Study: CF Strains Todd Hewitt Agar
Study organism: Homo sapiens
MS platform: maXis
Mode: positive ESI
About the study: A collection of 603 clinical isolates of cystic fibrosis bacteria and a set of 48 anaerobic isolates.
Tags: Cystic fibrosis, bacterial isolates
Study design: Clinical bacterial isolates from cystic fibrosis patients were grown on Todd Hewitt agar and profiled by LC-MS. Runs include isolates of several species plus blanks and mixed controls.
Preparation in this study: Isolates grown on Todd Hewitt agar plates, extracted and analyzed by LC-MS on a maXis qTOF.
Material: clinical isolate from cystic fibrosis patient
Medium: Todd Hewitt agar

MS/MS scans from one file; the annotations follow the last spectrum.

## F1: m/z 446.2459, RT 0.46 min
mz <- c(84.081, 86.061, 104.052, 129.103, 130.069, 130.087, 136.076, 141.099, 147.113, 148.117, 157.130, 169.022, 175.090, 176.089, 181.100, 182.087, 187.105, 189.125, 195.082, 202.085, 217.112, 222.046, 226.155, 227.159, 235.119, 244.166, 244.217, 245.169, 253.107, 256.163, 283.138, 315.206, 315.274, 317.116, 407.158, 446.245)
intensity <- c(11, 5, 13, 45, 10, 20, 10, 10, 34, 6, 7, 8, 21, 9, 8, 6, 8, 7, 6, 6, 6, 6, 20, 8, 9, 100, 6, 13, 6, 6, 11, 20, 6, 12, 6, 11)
ion <- c("C5H10N+", NA, "C4H10NS+", "C6H13N2O+", "C6H12NS+", "C6H12NO2+", "C8H10NO+", NA, "C6H15N2O2+", NA, NA, NA, "C7H15N2OS+", NA, NA, NA, NA, NA, NA, "C12H12NO2+", "C8H17N4OS+", NA, "C11H20N3O2+", NA, NA, "C11H22N3O3+", NA, NA, "C13H17O5+", "C12H22N3O3+", "C12H19N4O4+", NA, "C16H35N4O2+", "C13H21N2O5S+", NA, "C19H36N5O5S+ (precursor)")
## F2: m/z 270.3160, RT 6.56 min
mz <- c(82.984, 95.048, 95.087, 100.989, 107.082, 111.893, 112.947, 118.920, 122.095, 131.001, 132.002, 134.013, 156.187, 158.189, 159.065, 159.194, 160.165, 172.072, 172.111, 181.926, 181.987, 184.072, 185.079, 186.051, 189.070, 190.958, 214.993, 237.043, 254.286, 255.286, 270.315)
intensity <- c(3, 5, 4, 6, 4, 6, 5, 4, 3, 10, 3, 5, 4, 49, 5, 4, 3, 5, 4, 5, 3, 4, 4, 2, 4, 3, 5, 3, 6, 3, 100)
ion <- c(NA, NA, NA, NA, NA, NA, NA, NA, NA, NA, NA, NA, NA, "C10H24N+", NA, NA, NA, NA, NA, NA, NA, NA, NA, NA, NA, NA, NA, NA, NA, NA, "C18H40N+ (precursor)")

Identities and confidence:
F1 (446.2459): Ion C19H36N5O5S+, likely [M+H]+ of C19H35N5O5S; structure open.
Possible structures for C19H35N5O5S [M+H]+ (probability): CSCCC(N)C(=O)NC(C)C(=O)N1CCCC1C(=O)NC(CCCCN)C(=O)O (in silico): 21% | none of these: 79%
F2 (270.3160): Ion formula C18H40N+; adduct and structure open.
